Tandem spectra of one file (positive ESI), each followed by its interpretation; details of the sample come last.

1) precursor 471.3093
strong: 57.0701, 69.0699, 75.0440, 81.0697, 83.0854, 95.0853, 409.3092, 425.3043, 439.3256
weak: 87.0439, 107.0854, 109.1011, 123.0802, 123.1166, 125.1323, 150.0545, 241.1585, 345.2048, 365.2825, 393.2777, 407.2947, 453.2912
The ion is C29H43O5+. Estimated probability 0.99. tR 8.4 min.
Assigned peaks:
57.0701 = C4H9+
69.0699 = C5H9+
75.0440 = C3H7O2+
81.0697 = C6H9+
83.0854 = C6H11+
87.0439 = C4H7O2+
95.0853 = C7H11+
107.0854 = C8H11+
109.1011 = C8H13+
123.0802 = C8H11O+
123.1166 = C9H15+
125.1323 = C9H17+
241.1585 = C17H21O+
345.2048 = C21H29O4+
365.2825 = C26H37O+
393.2777 = C27H37O2+
407.2947 = C28H39O2+
409.3092 = C28H41O2+
425.3043 = C28H41O3+

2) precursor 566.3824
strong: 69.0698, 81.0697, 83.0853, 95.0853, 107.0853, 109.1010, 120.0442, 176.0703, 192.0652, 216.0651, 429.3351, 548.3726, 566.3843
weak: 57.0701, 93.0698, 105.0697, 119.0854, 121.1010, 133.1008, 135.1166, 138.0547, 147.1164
Tentative composition C35H52NO5+. Estimated probability 0.85. tR 8.4 min.
Assigned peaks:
57.0701 = C4H9+
69.0698 = C5H9+
81.0697 = C6H9+
83.0853 = C6H11+
93.0698 = C7H9+
95.0853 = C7H11+
105.0697 = C8H9+
107.0853 = C8H11+
109.1010 = C8H13+
119.0854 = C9H11+
120.0442 = C7H6NO+
121.1010 = C9H13+
133.1008 = C10H13+
135.1166 = C10H15+
138.0547 = C7H8NO2+
147.1164 = C11H15+
176.0703 = C10H10NO2+
192.0652 = C10H10NO3+
216.0651 = C12H10NO3+
429.3351 = C28H45O3+
548.3726 = C35H50NO4+
566.3843 = C35H52NO5+ (precursor)

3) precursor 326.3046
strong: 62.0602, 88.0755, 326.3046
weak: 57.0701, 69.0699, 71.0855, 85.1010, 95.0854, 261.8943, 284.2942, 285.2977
The ion is C20H40NO2+. Estimated probability 1.00. tR 8.5 min.
Assigned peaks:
57.0701 = C4H9+
62.0602 = C2H8NO+
69.0699 = C5H9+
71.0855 = C5H11+
85.1010 = C6H13+
88.0755 = C4H10NO+
95.0854 = C7H11+
284.2942 = C18H38NO+
326.3046 = C20H40NO2+ (precursor)

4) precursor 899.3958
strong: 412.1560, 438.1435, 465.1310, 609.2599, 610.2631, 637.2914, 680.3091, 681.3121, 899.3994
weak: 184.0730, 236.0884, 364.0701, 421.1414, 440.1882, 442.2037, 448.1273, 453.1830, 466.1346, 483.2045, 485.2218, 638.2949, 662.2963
No confident match or formula. tR 8.5 min.

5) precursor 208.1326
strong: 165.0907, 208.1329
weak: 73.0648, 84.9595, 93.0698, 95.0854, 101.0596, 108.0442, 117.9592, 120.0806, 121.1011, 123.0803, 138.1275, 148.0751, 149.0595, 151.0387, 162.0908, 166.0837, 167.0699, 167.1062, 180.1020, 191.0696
The ion is C12H18NO2+. Estimated probability 0.97. tR 8.9 min.
Assigned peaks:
73.0648 = C4H9O+
93.0698 = C7H9+
95.0854 = C7H11+
101.0596 = C5H9O2+
108.0442 = C6H6NO+
120.0806 = C8H10N+
121.1011 = C9H13+
123.0803 = C8H11O+
138.1275 = C9H16N+
148.0751 = C9H10NO+
149.0595 = C9H9O2+
162.0908 = C10H12NO+
165.0907 = C10H13O2+
167.1062 = C10H15O2+
180.1020 = C10H14NO2+
208.1329 = C12H18NO2+ (precursor)

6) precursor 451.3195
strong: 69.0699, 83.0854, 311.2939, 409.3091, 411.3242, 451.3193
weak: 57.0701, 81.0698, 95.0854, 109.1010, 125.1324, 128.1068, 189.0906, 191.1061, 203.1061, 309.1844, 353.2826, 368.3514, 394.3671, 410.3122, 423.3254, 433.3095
The ion is C30H43O3+. Estimated probability 0.95. tR 8.9 min.
Assigned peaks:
57.0701 = C4H9+
69.0699 = C5H9+
81.0698 = C6H9+
83.0854 = C6H11+
95.0854 = C7H11+
109.1010 = C8H13+
125.1324 = C9H17+
189.0906 = C12H13O2+
191.1061 = C12H15O2+
203.1061 = C13H15O2+
309.1844 = C21H25O2+
353.2826 = C25H37O+
409.3091 = C28H41O2+
423.3254 = C29H43O2+
433.3095 = C30H41O2+
451.3193 = C30H43O3+ (precursor)

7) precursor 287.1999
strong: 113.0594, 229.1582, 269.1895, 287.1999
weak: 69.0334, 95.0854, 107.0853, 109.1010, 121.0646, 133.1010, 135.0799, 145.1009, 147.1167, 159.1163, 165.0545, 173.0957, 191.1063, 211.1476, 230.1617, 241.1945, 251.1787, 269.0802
The ion is C19H27O2+. Estimated probability 1.00. tR 8.9 min.
Assigned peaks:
69.0334 = C4H5O+
95.0854 = C7H11+
107.0853 = C8H11+
109.1010 = C8H13+
113.0594 = C6H9O2+
121.0646 = C8H9O+
133.1010 = C10H13+
135.0799 = C9H11O+
145.1009 = C11H13+
147.1167 = C11H15+
159.1163 = C12H15+
173.0957 = C12H13O+
191.1063 = C12H15O2+
211.1476 = C16H19+
229.1582 = C16H21O+
241.1945 = C18H25+
251.1787 = C19H23+
269.1895 = C19H25O+
287.1999 = C19H27O2+ (precursor)

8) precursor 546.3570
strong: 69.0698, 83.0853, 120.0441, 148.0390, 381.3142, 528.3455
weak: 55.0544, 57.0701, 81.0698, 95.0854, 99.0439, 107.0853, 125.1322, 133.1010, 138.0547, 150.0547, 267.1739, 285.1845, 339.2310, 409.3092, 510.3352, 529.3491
Precursor ion composition C35H48NO4+; no structure assigned. tR 9.1 min.
Assigned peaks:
55.0544 = C4H7+
57.0701 = C4H9+
69.0698 = C5H9+
81.0698 = C6H9+
83.0853 = C6H11+
95.0854 = C7H11+
99.0439 = C5H7O2+
107.0853 = C8H11+
120.0441 = C7H6NO+
125.1322 = C9H17+
133.1010 = C10H13+
138.0547 = C7H8NO2+
148.0390 = C8H6NO2+
150.0547 = C8H8NO2+
267.1739 = C19H23O+
285.1845 = C19H25O2+
339.2310 = C23H31O2+
381.3142 = C27H41O+
409.3092 = C28H41O2+
510.3352 = C35H44NO2+
528.3455 = C35H46NO3+

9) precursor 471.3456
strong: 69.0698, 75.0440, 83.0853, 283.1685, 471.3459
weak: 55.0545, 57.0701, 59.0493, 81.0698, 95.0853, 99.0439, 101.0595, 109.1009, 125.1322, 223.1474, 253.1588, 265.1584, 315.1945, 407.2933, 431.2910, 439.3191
The ion is C30H47O4+. Class: Steroids and steroid derivatives. Estimated probability 1.00. tR 9.4 min.
Assigned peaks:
55.0545 = C4H7+
57.0701 = C4H9+
59.0493 = C3H7O+
69.0698 = C5H9+
75.0440 = C3H7O2+
81.0698 = C6H9+
83.0853 = C6H11+
95.0853 = C7H11+
99.0439 = C5H7O2+
101.0595 = C5H9O2+
109.1009 = C8H13+
125.1322 = C9H17+
223.1474 = C17H19+
253.1588 = C18H21O+
283.1685 = C19H23O2+
315.1945 = C20H27O3+
407.2933 = C28H39O2+
439.3191 = C29H43O3+
471.3459 = C30H47O4+ (precursor)

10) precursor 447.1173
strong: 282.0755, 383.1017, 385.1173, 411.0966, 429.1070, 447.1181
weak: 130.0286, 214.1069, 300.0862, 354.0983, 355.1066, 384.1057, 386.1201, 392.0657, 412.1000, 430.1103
Best formula C24H18N2O7 as [M+H]+; not identified further. tR 9.5 min.
Assigned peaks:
282.0755 = C16H12NO4+
300.0862 = C16H14NO5+
355.1066 = C22H15N2O3+
383.1017 = C23H15N2O4+
385.1173 = C23H17N2O4+
411.0966 = C24H15N2O5+
429.1070 = C24H17N2O6+
447.1181 = C24H19N2O7+ (precursor)

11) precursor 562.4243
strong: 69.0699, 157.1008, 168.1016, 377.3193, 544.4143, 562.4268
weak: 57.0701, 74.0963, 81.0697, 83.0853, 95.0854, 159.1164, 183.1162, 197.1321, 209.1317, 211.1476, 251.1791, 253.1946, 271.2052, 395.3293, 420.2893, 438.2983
Level 4: C37H56NO3+. tR 9.5 min.
Assigned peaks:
57.0701 = C4H9+
69.0699 = C5H9+
74.0963 = C4H12N+
81.0697 = C6H9+
83.0853 = C6H11+
95.0854 = C7H11+
157.1008 = C12H13+
159.1164 = C12H15+
168.1016 = C9H14NO2+
183.1162 = C14H15+
197.1321 = C15H17+
209.1317 = C16H17+
211.1476 = C16H19+
251.1791 = C19H23+
253.1946 = C19H25+
271.2052 = C19H27O+
377.3193 = C28H41+
395.3293 = C28H43O+
420.2893 = C28H38NO2+
438.2983 = C28H40NO3+
544.4143 = C37H54NO2+
562.4268 = C37H56NO3+ (precursor)

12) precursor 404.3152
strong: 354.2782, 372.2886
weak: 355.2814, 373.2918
C25H42NO3+; most likely C25H41NO3 as [M+H]+. No structure assigned. Estimated probability 0.99. tR 9.6 min.
Assigned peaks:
354.2782 = C24H36NO+
372.2886 = C24H38NO2+

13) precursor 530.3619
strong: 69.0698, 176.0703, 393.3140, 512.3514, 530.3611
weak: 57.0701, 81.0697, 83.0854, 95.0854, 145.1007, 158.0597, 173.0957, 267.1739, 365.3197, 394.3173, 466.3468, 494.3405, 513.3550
Formula only (level 4): ion C35H48NO3+; adduct uncertain. tR 9.6 min.
Assigned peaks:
57.0701 = C4H9+
69.0698 = C5H9+
81.0697 = C6H9+
83.0854 = C6H11+
95.0854 = C7H11+
145.1007 = C11H13+
158.0597 = C10H8NO+
173.0957 = C12H13O+
176.0703 = C10H10NO2+
267.1739 = C19H23O+
365.3197 = C27H41+
393.3140 = C28H41O+
466.3468 = C34H44N+
494.3405 = C35H44NO+
512.3514 = C35H46NO2+
530.3611 = C35H48NO3+ (precursor)

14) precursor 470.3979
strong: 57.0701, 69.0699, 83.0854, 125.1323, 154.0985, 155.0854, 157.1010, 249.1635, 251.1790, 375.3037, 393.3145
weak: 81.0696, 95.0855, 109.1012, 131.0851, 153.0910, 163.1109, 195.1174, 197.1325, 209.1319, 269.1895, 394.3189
Tentative composition C31H52NO2+. Estimated probability 0.57. tR 9.6 min.
Assigned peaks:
57.0701 = C4H9+
69.0699 = C5H9+
81.0696 = C6H9+
83.0854 = C6H11+
95.0855 = C7H11+
109.1012 = C8H13+
125.1323 = C9H17+
131.0851 = C10H11+
153.0910 = C9H13O2+
155.0854 = C12H11+
157.1010 = C12H13+
163.1109 = C11H15O+
195.1174 = C15H15+
197.1325 = C15H17+
209.1319 = C16H17+
249.1635 = C19H21+
251.1790 = C19H23+
269.1895 = C19H25O+
375.3037 = C28H39+
393.3145 = C28H41O+

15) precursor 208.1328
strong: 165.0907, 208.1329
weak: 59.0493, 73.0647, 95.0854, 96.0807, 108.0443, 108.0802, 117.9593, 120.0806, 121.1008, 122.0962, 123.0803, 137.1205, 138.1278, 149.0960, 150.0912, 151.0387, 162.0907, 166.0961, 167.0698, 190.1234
The ion is C12H18NO2+. Estimated probability 0.97. tR 9.7 min.
Assigned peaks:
59.0493 = C3H7O+
73.0647 = C4H9O+
95.0854 = C7H11+
96.0807 = C6H10N+
108.0443 = C6H6NO+
108.0802 = C7H10N+
120.0806 = C8H10N+
121.1008 = C9H13+
122.0962 = C8H12N+
123.0803 = C8H11O+
138.1278 = C9H16N+
149.0960 = C10H13O+
150.0912 = C9H12NO+
162.0907 = C10H12NO+
165.0907 = C10H13O2+
208.1329 = C12H18NO2+ (precursor)

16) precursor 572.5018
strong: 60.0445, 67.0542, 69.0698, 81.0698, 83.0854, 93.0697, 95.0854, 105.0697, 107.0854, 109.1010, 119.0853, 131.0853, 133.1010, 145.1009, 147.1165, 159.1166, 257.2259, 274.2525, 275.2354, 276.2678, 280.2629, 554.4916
Tentative composition C37H66NO3+. Estimated probability 0.78. tR 9.7 min.
Assigned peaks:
60.0445 = C2H6NO+
67.0542 = C5H7+
69.0698 = C5H9+
81.0698 = C6H9+
83.0854 = C6H11+
93.0697 = C7H9+
95.0854 = C7H11+
105.0697 = C8H9+
107.0854 = C8H11+
109.1010 = C8H13+
119.0853 = C9H11+
131.0853 = C10H11+
133.1010 = C10H13+
145.1009 = C11H13+
147.1165 = C11H15+
159.1166 = C12H15+
257.2259 = C19H29+
274.2525 = C19H32N+
275.2354 = C19H31O+
276.2678 = C19H34N+
280.2629 = C18H34NO+
554.4916 = C37H64NO2+

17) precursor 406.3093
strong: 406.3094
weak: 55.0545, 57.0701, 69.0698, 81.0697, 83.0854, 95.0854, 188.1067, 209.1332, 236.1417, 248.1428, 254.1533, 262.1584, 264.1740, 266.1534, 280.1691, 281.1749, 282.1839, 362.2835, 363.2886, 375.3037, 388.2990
Ion C28H40NO+; neutral C28H39NO, RDBE 10; structure open. tR 9.7 min.
Assigned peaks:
55.0545 = C4H7+
57.0701 = C4H9+
69.0698 = C5H9+
81.0697 = C6H9+
83.0854 = C6H11+
95.0854 = C7H11+
188.1067 = C12H14NO+
248.1428 = C18H18N+
254.1533 = C17H20NO+
262.1584 = C19H20N+
264.1740 = C19H22N+
266.1534 = C18H20NO+
280.1691 = C19H22NO+
282.1839 = C19H24NO+
362.2835 = C26H36N+
388.2990 = C28H38N+
406.3094 = C28H40NO+ (precursor)

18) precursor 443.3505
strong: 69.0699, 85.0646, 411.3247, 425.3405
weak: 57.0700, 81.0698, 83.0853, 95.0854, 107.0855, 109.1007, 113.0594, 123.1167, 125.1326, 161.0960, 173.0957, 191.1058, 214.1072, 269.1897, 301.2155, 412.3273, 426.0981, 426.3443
The ion is C29H47O3+. Class: Steroids and steroid derivatives. Estimated probability 1.00. tR 9.9 min.
Assigned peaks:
57.0700 = C4H9+
69.0699 = C5H9+
81.0698 = C6H9+
83.0853 = C6H11+
85.0646 = C5H9O+
95.0854 = C7H11+
107.0855 = C8H11+
109.1007 = C8H13+
113.0594 = C6H9O2+
123.1167 = C9H15+
125.1326 = C9H17+
161.0960 = C11H13O+
173.0957 = C12H13O+
191.1058 = C12H15O2+
269.1897 = C19H25O+
301.2155 = C20H29O2+
411.3247 = C28H43O2+
425.3405 = C29H45O2+

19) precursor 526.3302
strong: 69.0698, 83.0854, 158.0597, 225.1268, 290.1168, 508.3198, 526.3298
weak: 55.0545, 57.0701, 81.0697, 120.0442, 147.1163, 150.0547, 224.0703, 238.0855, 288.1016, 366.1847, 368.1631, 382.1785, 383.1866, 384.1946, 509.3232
Precursor ion composition C35H44NO3+; no structure assigned. tR 9.9 min.
Assigned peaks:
55.0545 = C4H7+
57.0701 = C4H9+
69.0698 = C5H9+
81.0697 = C6H9+
83.0854 = C6H11+
120.0442 = C7H6NO+
147.1163 = C11H15+
150.0547 = C8H8NO2+
158.0597 = C10H8NO+
224.0703 = C14H10NO2+
225.1268 = C16H17O+
238.0855 = C15H12NO2+
288.1016 = C19H14NO2+
290.1168 = C19H16NO2+
366.1847 = C26H24NO+
368.1631 = C25H22NO2+
382.1785 = C26H24NO2+
384.1946 = C26H26NO2+
508.3198 = C35H42NO2+
526.3298 = C35H44NO3+ (precursor)

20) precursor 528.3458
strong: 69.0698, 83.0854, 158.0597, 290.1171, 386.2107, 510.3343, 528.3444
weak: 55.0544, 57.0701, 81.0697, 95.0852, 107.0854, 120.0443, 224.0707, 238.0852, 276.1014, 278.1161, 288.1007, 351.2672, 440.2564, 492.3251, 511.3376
The ion is best explained as C35H46NO3+. tR 10.1 min.
Assigned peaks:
55.0544 = C4H7+
57.0701 = C4H9+
69.0698 = C5H9+
81.0697 = C6H9+
83.0854 = C6H11+
95.0852 = C7H11+
107.0854 = C8H11+
120.0443 = C7H6NO+
158.0597 = C10H8NO+
224.0707 = C14H10NO2+
238.0852 = C15H12NO2+
276.1014 = C18H14NO2+
278.1161 = C18H16NO2+
288.1007 = C19H14NO2+
290.1171 = C19H16NO2+
351.2672 = C25H35O+
386.2107 = C26H28NO2+
440.2564 = C30H34NO2+
492.3251 = C35H42NO+
510.3343 = C35H44NO2+
528.3444 = C35H46NO3+ (precursor)

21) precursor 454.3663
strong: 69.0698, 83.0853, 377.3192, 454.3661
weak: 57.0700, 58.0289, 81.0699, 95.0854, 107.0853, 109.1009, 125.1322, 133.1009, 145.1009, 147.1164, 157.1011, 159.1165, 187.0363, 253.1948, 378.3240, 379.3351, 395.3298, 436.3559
Tentative composition C30H48NO2+. Estimated probability 0.78. tR 10.2 min.
Assigned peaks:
57.0700 = C4H9+
58.0289 = C2H4NO+
69.0698 = C5H9+
81.0699 = C6H9+
83.0853 = C6H11+
95.0854 = C7H11+
107.0853 = C8H11+
109.1009 = C8H13+
125.1322 = C9H17+
133.1009 = C10H13+
145.1009 = C11H13+
147.1164 = C11H15+
157.1011 = C12H13+
159.1165 = C12H15+
253.1948 = C19H25+
377.3192 = C28H41+
379.3351 = C28H43+
395.3298 = C28H43O+
436.3559 = C30H46NO+
454.3661 = C30H48NO2+ (precursor)

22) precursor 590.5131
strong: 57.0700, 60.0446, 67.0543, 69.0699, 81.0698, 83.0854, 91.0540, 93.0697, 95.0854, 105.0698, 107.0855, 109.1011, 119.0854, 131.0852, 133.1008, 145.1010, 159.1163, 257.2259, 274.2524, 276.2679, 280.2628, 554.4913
The ion is C37H68NO4+. Estimated probability 0.98. tR 10.4 min.
Assigned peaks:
57.0700 = C4H9+
60.0446 = C2H6NO+
67.0543 = C5H7+
69.0699 = C5H9+
81.0698 = C6H9+
83.0854 = C6H11+
91.0540 = C7H7+
93.0697 = C7H9+
95.0854 = C7H11+
105.0698 = C8H9+
107.0855 = C8H11+
109.1011 = C8H13+
119.0854 = C9H11+
131.0852 = C10H11+
133.1008 = C10H13+
145.1010 = C11H13+
159.1163 = C12H15+
257.2259 = C19H29+
274.2524 = C19H32N+
276.2679 = C19H34N+
280.2628 = C18H34NO+
554.4913 = C37H64NO2+

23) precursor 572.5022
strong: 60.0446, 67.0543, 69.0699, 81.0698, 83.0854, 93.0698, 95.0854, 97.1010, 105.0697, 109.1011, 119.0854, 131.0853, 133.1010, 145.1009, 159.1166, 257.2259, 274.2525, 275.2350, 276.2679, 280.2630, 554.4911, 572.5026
Tentative composition C37H66NO3+. Estimated probability 0.78. tR 10.4 min.
Assigned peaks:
60.0446 = C2H6NO+
67.0543 = C5H7+
69.0699 = C5H9+
81.0698 = C6H9+
83.0854 = C6H11+
93.0698 = C7H9+
95.0854 = C7H11+
97.1010 = C7H13+
105.0697 = C8H9+
109.1011 = C8H13+
119.0854 = C9H11+
131.0853 = C10H11+
133.1010 = C10H13+
145.1009 = C11H13+
159.1166 = C12H15+
257.2259 = C19H29+
274.2525 = C19H32N+
276.2679 = C19H34N+
280.2630 = C18H34NO+
554.4911 = C37H64NO2+
572.5026 = C37H66NO3+ (precursor)

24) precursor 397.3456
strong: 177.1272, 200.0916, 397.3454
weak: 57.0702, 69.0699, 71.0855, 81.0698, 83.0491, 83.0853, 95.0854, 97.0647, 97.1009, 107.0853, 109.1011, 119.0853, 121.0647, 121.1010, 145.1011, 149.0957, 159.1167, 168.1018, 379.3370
The ion is C28H45O+. Class: Steroids and steroid derivatives. Estimated probability 0.99. tR 10.4 min.
Assigned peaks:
57.0702 = C4H9+
69.0699 = C5H9+
71.0855 = C5H11+
81.0698 = C6H9+
83.0491 = C5H7O+
83.0853 = C6H11+
95.0854 = C7H11+
97.0647 = C6H9O+
97.1009 = C7H13+
107.0853 = C8H11+
109.1011 = C8H13+
119.0853 = C9H11+
121.0647 = C8H9O+
121.1010 = C9H13+
145.1011 = C11H13+
149.0957 = C10H13O+
159.1167 = C12H15+
177.1272 = C12H17O+
397.3454 = C28H45O+ (precursor)

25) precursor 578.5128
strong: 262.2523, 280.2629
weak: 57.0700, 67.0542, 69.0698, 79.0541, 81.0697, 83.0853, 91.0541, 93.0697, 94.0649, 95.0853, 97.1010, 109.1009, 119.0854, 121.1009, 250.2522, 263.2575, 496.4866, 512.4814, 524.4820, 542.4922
The ion is C36H68NO4+. Estimated probability 1.00. tR 10.5 min.
Assigned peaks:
57.0700 = C4H9+
67.0542 = C5H7+
69.0698 = C5H9+
79.0541 = C6H7+
81.0697 = C6H9+
83.0853 = C6H11+
91.0541 = C7H7+
93.0697 = C7H9+
94.0649 = C6H8N+
95.0853 = C7H11+
97.1010 = C7H13+
109.1009 = C8H13+
119.0854 = C9H11+
121.1009 = C9H13+
250.2522 = C17H32N+
262.2523 = C18H32N+
280.2629 = C18H34NO+
496.4866 = C35H62N+
512.4814 = C35H62NO+
524.4820 = C36H62NO+
542.4922 = C36H64NO2+

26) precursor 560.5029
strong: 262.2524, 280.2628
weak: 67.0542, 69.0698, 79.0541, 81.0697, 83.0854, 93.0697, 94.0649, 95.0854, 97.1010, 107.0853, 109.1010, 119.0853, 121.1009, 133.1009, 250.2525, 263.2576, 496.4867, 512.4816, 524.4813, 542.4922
C36H66NO3+; most likely C36H65NO3 as [M+H]+. No structure assigned. Estimated probability 0.92. tR 10.5 min.
Assigned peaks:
67.0542 = C5H7+
69.0698 = C5H9+
79.0541 = C6H7+
81.0697 = C6H9+
83.0854 = C6H11+
93.0697 = C7H9+
94.0649 = C6H8N+
95.0854 = C7H11+
97.1010 = C7H13+
107.0853 = C8H11+
109.1010 = C8H13+
119.0853 = C9H11+
121.1009 = C9H13+
133.1009 = C10H13+
250.2525 = C17H32N+
262.2524 = C18H32N+
280.2628 = C18H34NO+
496.4867 = C35H62N+
512.4816 = C35H62NO+
524.4813 = C36H62NO+
542.4922 = C36H64NO2+

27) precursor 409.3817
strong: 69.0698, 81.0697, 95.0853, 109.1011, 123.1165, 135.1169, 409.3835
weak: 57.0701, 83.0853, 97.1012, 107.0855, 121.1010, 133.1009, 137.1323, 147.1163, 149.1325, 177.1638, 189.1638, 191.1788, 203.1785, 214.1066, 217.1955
The ion is C30H49+. Estimated probability 1.00. tR 10.8 min.
Assigned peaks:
57.0701 = C4H9+
69.0698 = C5H9+
81.0697 = C6H9+
83.0853 = C6H11+
95.0853 = C7H11+
97.1012 = C7H13+
107.0855 = C8H11+
109.1011 = C8H13+
121.1010 = C9H13+
123.1165 = C9H15+
133.1009 = C10H13+
135.1169 = C10H15+
137.1323 = C10H17+
147.1163 = C11H15+
149.1325 = C11H17+
177.1638 = C13H21+
189.1638 = C14H21+
191.1788 = C14H23+
203.1785 = C15H23+
217.1955 = C16H25+
409.3835 = C30H49+ (precursor)

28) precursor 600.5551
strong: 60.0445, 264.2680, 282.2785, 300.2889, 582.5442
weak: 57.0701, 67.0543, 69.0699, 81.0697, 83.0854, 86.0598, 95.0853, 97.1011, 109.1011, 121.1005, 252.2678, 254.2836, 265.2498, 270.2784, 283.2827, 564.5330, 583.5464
C36H74NO5+; most likely C36H73NO5 as [M+H]+. No structure assigned. Estimated probability 0.99. tR 10.8 min.
Assigned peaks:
57.0701 = C4H9+
60.0445 = C2H6NO+
67.0543 = C5H7+
69.0699 = C5H9+
81.0697 = C6H9+
83.0854 = C6H11+
86.0598 = C4H8NO+
95.0853 = C7H11+
97.1011 = C7H13+
109.1011 = C8H13+
121.1005 = C9H13+
252.2678 = C17H34N+
254.2836 = C17H36N+
264.2680 = C18H34N+
270.2784 = C17H36NO+
282.2785 = C18H36NO+
300.2889 = C18H38NO2+
564.5330 = C36H70NO3+
582.5442 = C36H72NO4+

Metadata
Organism or sample type: Alternaria
Acquired on: Q Exactive
Run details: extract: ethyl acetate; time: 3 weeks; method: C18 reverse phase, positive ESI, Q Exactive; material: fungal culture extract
Data set: Chemical and Genetic Fungal Diversity
